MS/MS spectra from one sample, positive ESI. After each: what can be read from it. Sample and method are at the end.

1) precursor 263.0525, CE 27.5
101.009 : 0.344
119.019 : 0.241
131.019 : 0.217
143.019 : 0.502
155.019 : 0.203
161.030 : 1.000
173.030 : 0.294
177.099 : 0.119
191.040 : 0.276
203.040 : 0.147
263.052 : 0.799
Unassigned.

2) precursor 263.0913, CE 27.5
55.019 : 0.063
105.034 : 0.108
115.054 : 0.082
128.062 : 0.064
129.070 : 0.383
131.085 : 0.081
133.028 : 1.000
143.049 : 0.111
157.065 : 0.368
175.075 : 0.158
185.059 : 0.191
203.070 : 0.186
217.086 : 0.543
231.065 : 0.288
Ion formula C14H15O5+; adduct and structure open.
Assigned peaks: 55.019 = C3H3O+; 105.034 = C7H5O+ loss of C7H10O4; 115.054 = C9H7+ loss of C5H8O5; 129.070 = C10H9+ loss of C4H6O5; 131.085 = C10H11+ loss of C4H4O5; 133.028 = C8H5O2+ loss of C6H10O3; 143.049 = C10H7O+ loss of C4H8O4; 157.065 = C11H9O+ loss of C3H6O4; 175.075 = C11H11O2+ loss of C3H4O3; 185.059 = C12H9O2+ loss of C2H6O3; 203.070 = C12H11O3+ loss of C2H4O2; 217.086 = C13H13O3+ loss of CH2O2; 231.065 = C13H11O4+ loss of CH4O

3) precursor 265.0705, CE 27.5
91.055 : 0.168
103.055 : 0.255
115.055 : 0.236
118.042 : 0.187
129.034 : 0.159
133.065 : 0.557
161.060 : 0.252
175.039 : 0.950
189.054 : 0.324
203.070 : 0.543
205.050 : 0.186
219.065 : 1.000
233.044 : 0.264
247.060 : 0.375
C13H13O6+; most likely C13H12O6 as [M+H]+. No structure assigned.
Assigned peaks: 91.055 = C7H7+ loss of C6H6O6; 103.055 = C8H7+ loss of C5H6O6; 115.055 = C9H7+ loss of C4H6O6; 118.042 = C8H6O+•; 129.034 = C9H5O+ loss of C4H8O5; 133.065 = C9H9O+ loss of C4H4O5; 161.060 = C10H9O2+ loss of C3H4O4; 175.039 = C10H7O3+ loss of C3H6O3; 189.054 = C11H9O3+ loss of C2H4O3; 203.070 = C12H11O3+ loss of CH2O3; 205.050 = C11H9O4+ loss of C2H4O2; 219.065 = C12H11O4+ loss of CH2O2; 233.044 = C12H9O5+ loss of CH4O; 247.060 = C13H11O5+ loss of H2O

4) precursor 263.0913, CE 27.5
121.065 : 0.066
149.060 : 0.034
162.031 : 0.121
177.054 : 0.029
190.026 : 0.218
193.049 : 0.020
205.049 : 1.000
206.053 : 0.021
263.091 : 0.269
C14H15O5+; most likely C14H14O5 as [M+H]+. No structure assigned. Likely class: Coumarins and derivatives.
Assigned peaks: 121.065 = C8H9O+ loss of C6H6O4; 162.031 = C9H6O3+•; 190.026 = C10H6O4+•; 205.049 = C11H9O4+ loss of C3H6O; 263.091 = precursor
Structure candidates for C14H14O5 [M+H]+, most likely first: COc1cc2ccc(=O)oc2c(CCC(C)=O)c1O (in silico): 0.18; other: 0.82

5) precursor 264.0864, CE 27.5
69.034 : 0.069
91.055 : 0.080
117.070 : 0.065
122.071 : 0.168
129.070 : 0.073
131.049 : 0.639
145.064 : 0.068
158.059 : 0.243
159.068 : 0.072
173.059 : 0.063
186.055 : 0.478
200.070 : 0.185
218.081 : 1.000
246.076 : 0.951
C13H14NO5+; most likely C13H13NO5 as [M+H]+. No structure assigned.
Assigned peaks: 69.034 = C4H5O+ loss of C9H9NO4; 91.055 = C7H7+ loss of C6H7NO5; 117.070 = C9H9+ loss of C4H5NO5; 129.070 = C10H9+ loss of C3H5NO5; 131.049 = C9H7O+ loss of C4H7NO4; 145.064 = C10H9O+ loss of C3H5NO4; 173.059 = C11H9O2+ loss of C2H5NO3; 186.055 = C11H8NO2+ loss of C2H6O3; 200.070 = C12H10NO2+ loss of CH2O2 + H2O; 218.081 = C12H12NO3+ loss of CH2O2; 246.076 = C13H12NO4+ loss of H2O

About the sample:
Source given for the study: Clematis chinensis
Mass spectrometer: Q Exactive
Data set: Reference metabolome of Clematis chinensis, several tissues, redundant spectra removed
